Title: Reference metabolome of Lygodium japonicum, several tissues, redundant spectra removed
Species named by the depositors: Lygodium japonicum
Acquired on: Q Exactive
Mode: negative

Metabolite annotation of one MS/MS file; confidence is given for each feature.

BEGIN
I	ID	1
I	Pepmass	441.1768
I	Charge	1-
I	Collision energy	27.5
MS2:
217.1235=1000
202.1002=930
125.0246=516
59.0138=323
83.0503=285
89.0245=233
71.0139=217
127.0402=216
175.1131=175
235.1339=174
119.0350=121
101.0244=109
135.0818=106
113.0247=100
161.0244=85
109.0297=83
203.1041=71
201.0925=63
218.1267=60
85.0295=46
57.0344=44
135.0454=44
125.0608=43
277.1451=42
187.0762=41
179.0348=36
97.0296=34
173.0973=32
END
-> Likely formula C21H30O10 ([M-H]-, ion C21H29O10-). Estimated probability 0.99.
Fragment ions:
- 57.0344: C3H5O-
- 59.0138: C2H3O2-
- 71.0139: C3H3O2-
- 83.0503: C5H7O-
- 85.0295: C4H5O2-
- 89.0245: C3H5O3-
- 101.0244: C4H5O3-
- 109.0297: C6H5O2-
- 113.0247: C5H5O3-
- 119.0350: C4H7O4-
- 125.0246: C6H5O3-
- 125.0608: C7H9O2-
- 127.0402: C6H7O3-
- 135.0454: C8H7O2-
- 135.0818: C9H11O-
- 161.0244: C9H5O3-
- 175.1131: C12H15O-
- 187.0762: C12H11O2-
- 201.0925: C13H13O2-
- 202.1002: C13H14O2-•
- 217.1235: C14H17O2-
- 235.1339: C14H19O3-
- 277.1451: C16H21O4-
Structure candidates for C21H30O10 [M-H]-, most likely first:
- CC(C=CC1(O)C(COC2OC(CO)C(O)C(O)C2O)=CC(=O)CC1(C)C)=CC(=O)O: 7%
- CC(C=CC1(O)C(C)=CC(=O)CC1(C)COC1OC(CO)C(O)C(O)C1O)=CC(=O)O: 5%
- other: 88%

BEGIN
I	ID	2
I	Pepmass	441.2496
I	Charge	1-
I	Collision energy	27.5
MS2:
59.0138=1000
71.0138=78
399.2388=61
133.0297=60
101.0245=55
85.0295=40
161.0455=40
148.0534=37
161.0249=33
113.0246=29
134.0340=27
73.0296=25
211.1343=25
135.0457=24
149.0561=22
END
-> Likely formula C23H38O8 ([M-H]-, ion C23H37O8-). Estimated probability 0.90.
Fragment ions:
- 59.0138: C2H3O2-
- 71.0138: C3H3O2-
- 85.0295: C4H5O2-
- 101.0245: C4H5O3-
- 133.0297: C8H5O2-
- 161.0455: C6H9O5-
- 399.2388: C21H35O7- (C2H2O lost)

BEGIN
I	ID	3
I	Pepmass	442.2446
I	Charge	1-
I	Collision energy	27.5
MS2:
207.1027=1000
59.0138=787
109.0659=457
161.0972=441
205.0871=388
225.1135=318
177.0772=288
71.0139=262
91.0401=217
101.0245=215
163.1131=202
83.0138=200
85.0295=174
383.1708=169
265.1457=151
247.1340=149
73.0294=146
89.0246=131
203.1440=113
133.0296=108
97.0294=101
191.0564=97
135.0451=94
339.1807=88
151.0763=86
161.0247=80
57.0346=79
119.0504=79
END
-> Tentative composition C22H36NO8-. Estimated probability 0.77.
Fragment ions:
- 57.0346: C3H5O-
- 59.0138: C2H3O2-
- 71.0139: C3H3O2-
- 73.0294: C3H5O2-
- 83.0138: C4H3O2-
- 85.0295: C4H5O2-
- 89.0246: C3H5O3-
- 91.0401: C3H7O3-
- 97.0294: C5H5O2-
- 101.0245: C4H5O3-
- 109.0659: C7H9O-
- 119.0504: C8H7O-
- 133.0296: C8H5O2-
- 135.0451: C8H7O2-
- 151.0763: C9H11O2-
- 161.0247: C9H5O3-
- 161.0972: C11H13O-
- 163.1131: C11H15O-
- 177.0772: C7H13O5-
- 191.0564: C7H11O6-
- 203.1440: C14H19O-
- 205.0871: C12H13O3-
- 207.1027: C12H15O3-
- 225.1135: C12H17O4-
- 247.1340: C15H19O3-
- 265.1457: C15H21O4-
- 383.1708: C19H27O8- (C3H9N lost)

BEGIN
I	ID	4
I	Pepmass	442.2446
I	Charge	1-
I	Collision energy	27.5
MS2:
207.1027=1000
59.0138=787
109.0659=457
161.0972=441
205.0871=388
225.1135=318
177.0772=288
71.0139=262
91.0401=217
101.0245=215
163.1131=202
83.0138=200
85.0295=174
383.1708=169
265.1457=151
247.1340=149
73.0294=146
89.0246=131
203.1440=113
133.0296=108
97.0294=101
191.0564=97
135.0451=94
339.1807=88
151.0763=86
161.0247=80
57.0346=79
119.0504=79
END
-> Tentative composition C22H36NO8-. Estimated probability 0.77.
Fragment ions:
- 57.0346: C3H5O-
- 59.0138: C2H3O2-
- 71.0139: C3H3O2-
- 73.0294: C3H5O2-
- 83.0138: C4H3O2-
- 85.0295: C4H5O2-
- 89.0246: C3H5O3-
- 91.0401: C3H7O3-
- 97.0294: C5H5O2-
- 101.0245: C4H5O3-
- 109.0659: C7H9O-
- 119.0504: C8H7O-
- 133.0296: C8H5O2-
- 135.0451: C8H7O2-
- 151.0763: C9H11O2-
- 161.0247: C9H5O3-
- 161.0972: C11H13O-
- 163.1131: C11H15O-
- 177.0772: C7H13O5-
- 191.0564: C7H11O6-
- 203.1440: C14H19O-
- 205.0871: C12H13O3-
- 207.1027: C12H15O3-
- 225.1135: C12H17O4-
- 247.1340: C15H19O3-
- 265.1457: C15H21O4-
- 383.1708: C19H27O8- (C3H9N lost)

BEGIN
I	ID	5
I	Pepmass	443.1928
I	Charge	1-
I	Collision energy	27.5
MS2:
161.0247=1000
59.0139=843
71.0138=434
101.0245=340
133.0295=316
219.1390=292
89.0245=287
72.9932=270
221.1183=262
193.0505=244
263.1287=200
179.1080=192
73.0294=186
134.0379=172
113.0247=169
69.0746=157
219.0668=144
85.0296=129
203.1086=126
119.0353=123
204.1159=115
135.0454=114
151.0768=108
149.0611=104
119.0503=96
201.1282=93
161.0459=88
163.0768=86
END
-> Likely formula C21H32O10 ([M-H]-, ion C21H31O10-). Estimated probability 0.84.
Fragment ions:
- 59.0139: C2H3O2-
- 71.0138: C3H3O2-
- 72.9932: C2HO3-
- 73.0294: C3H5O2-
- 85.0296: C4H5O2-
- 89.0245: C3H5O3-
- 101.0245: C4H5O3-
- 113.0247: C5H5O3-
- 119.0353: C4H7O4-
- 119.0503: C8H7O-
- 133.0295: C8H5O2-
- 134.0379: C8H6O2-•
- 135.0454: C8H7O2-
- 149.0611: C9H9O2-
- 151.0768: C9H11O2-
- 161.0247: C9H5O3-
- 161.0459: C6H9O5-
- 163.0768: C10H11O2-
- 179.1080: C11H15O2-
- 193.0505: C10H9O4-
- 201.1282: C14H17O-
- 203.1086: C13H15O2-
- 204.1159: C13H16O2-•
- 219.0668: C12H11O4-
- 219.1390: C14H19O2-
- 221.1183: C13H17O3-
- 263.1287: C15H19O4-

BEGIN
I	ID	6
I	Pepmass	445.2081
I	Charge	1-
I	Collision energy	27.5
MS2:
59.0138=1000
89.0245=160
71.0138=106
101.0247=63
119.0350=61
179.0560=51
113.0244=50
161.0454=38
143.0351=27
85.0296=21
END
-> Likely formula C21H34O10 ([M-H]-, ion C21H33O10-). Class: Prenol lipids. Estimated probability 0.73.
Fragment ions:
- 59.0138: C2H3O2-
- 71.0138: C3H3O2-
- 89.0245: C3H5O3-
- 101.0247: C4H5O3-
- 113.0244: C5H5O3-
- 119.0350: C4H7O4-
- 179.0560: C6H11O6-
Structure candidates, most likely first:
- CC(C=CC1(O)C(C)(C)CC(OC2OC(CO)C(O)C(O)C2O)CC1(C)O)=CC(=O)O as [M-H]-: 5%
- CC(=O)C=CC=C1C(C)(C)CC(OC2OC(CO)C(O)C(O)C2O)CC1(C)O as [M+HCOO]-: 4%
- CC(=CCC(COC1OC(CO)C(O)C(O)C1O)C(C)C(=O)O)CC1CC(C)C(=O)O1 as [M-H]-: 3%
- other: 88%

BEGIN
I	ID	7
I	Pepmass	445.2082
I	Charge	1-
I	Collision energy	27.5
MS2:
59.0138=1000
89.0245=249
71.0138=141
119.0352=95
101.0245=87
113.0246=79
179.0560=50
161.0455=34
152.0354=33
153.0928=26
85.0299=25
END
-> Likely formula C21H34O10 ([M-H]-, ion C21H33O10-). Class: Prenol lipids. Estimated probability 0.73.
Fragment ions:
- 59.0138: C2H3O2-
- 71.0138: C3H3O2-
- 89.0245: C3H5O3-
- 101.0245: C4H5O3-
- 113.0246: C5H5O3-
- 119.0352: C4H7O4-
- 179.0560: C6H11O6-
Structure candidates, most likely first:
- CC(C=CC1(O)C(C)(C)CC(OC2OC(CO)C(O)C(O)C2O)CC1(C)O)=CC(=O)O as [M-H]-: 5%
- CC(=O)C=CC=C1C(C)(C)CC(OC2OC(CO)C(O)C(O)C2O)CC1(C)O as [M+HCOO]-: 4%
- CC(=CCC(COC1OC(CO)C(O)C(O)C1O)C(C)C(=O)O)CC1CC(C)C(=O)O1 as [M-H]-: 3%
- other: 88%

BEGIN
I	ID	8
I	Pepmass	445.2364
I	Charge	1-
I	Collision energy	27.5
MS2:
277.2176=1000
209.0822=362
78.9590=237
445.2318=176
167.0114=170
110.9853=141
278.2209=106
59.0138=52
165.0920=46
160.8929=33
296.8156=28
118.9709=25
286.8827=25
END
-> Likely formula C22H39O7P ([M-H]-, ion C22H38O7P-). Estimated probability 0.95.
Fragment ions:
- 59.0138: C2H3O2-
- 78.9590: O3P-
- 110.9853: CH4O4P-
- 165.0920: C10H13O2-
- 167.0114: C4H8O5P-
- 209.0822: C11H13O4-
- 277.2176: C18H29O2-
Structure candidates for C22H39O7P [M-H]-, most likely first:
- CCC=CCC=CCC=CCCCCCCCC(=O)OCC(O)COP(=O)(O)OC (in silico): 13%
- CCC=CCC=CCC=CCCCCCCCC(=O)OC(CO)COP(=O)(O)OC (in silico): 4%
- other: 83%

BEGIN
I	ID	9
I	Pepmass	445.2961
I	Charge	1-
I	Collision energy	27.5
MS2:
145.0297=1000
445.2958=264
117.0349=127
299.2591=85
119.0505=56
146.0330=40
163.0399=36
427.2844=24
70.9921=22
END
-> Likely formula C27H42O5 ([M-H]-, ion C27H41O5-). Class: Cinnamic acids and derivatives. Estimated probability 0.99.
Fragment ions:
- 117.0349: C8H5O-
- 119.0505: C8H7O-
- 145.0297: C9H5O2-
- 299.2591: C18H35O3-
- 445.2958: precursor
Structure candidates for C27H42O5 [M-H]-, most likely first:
- O=C(O)CCCCCCCCCCCCCCCCCOC(=O)C=Cc1ccc(O)cc1 (in silico): 20%
- other: 80%

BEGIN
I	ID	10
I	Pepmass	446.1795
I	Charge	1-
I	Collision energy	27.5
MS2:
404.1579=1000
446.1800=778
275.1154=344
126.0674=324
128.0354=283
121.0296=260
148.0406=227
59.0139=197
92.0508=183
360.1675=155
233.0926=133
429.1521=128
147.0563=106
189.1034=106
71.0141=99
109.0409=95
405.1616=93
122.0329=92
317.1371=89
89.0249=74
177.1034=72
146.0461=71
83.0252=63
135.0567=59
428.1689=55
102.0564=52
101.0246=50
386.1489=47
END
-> Likely formula C19H25N7O6 ([M-H]-, ion C19H24N7O6-). Class: Carboxylic acids and derivatives. Estimated probability 0.97.
Fragment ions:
- 59.0139: C2H3O2-
- 71.0141: C3H3O2-
- 83.0252: C3H3N2O-
- 89.0249: C3H5O3-
- 92.0508: C6H6N-
- 101.0246: C4H5O3-
- 102.0564: C4H8NO2-
- 109.0409: C5H5N2O-
- 121.0296: C7H5O2-
- 126.0674: C5H8N3O-
- 128.0354: C5H6NO3-
- 135.0567: C7H7N2O-
- 146.0461: C5H8NO4-
- 147.0563: C8H7N2O-
- 148.0406: C8H6NO2-
- 177.1034: C10H13N2O-
- 189.1034: C11H13N2O-
- 233.0926: C10H11N5O2-•
- 275.1154: C13H15N4O3-
- 317.1371: C14H17N6O3-
- 360.1675: C17H22N5O4- (C2H2N2O2 lost)
- 386.1489: C18H20N5O5- (CH4N2O lost)
- 404.1579: C18H22N5O6- (CH2N2 lost)
- 428.1689: C19H22N7O5- (H2O lost)
- 446.1800: precursor
Structure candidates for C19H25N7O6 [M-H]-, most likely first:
- NC1=NC2NCC(CNc3ccc(C(=O)NC(CCC(=O)O)C(=O)O)cc3)NC2C(=O)N1: 37%
- other: 63%

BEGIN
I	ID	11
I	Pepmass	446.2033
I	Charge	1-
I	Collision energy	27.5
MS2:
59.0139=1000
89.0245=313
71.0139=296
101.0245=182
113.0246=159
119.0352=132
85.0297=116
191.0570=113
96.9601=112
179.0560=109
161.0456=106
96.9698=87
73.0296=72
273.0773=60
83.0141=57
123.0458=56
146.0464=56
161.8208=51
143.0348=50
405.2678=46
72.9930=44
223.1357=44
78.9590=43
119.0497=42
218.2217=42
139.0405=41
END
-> The ion is C20H32NO10-. Estimated probability 0.94.
Fragment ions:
- 59.0139: C2H3O2-
- 71.0139: C3H3O2-
- 72.9930: C2HO3-
- 73.0296: C3H5O2-
- 83.0141: C4H3O2-
- 85.0297: C4H5O2-
- 89.0245: C3H5O3-
- 101.0245: C4H5O3-
- 113.0246: C5H5O3-
- 119.0352: C4H7O4-
- 119.0497: C8H7O-
- 123.0458: C7H7O2-
- 139.0405: C7H7O3-
- 143.0348: C6H7O4-
- 146.0464: C5H8NO4-
- 161.0456: C6H9O5-
- 179.0560: C6H11O6-
- 191.0570: C7H11O6-

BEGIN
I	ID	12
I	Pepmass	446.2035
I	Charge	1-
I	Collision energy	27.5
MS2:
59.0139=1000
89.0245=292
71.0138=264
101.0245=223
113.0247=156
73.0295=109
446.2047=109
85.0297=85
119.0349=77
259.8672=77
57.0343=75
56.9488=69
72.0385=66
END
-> The ion is C20H32NO10-. Estimated probability 0.94.
Fragment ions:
- 57.0343: C3H5O-
- 59.0139: C2H3O2-
- 71.0138: C3H3O2-
- 73.0295: C3H5O2-
- 85.0297: C4H5O2-
- 89.0245: C3H5O3-
- 101.0245: C4H5O3-
- 113.0247: C5H5O3-
- 119.0349: C4H7O4-
- 446.2047: precursor
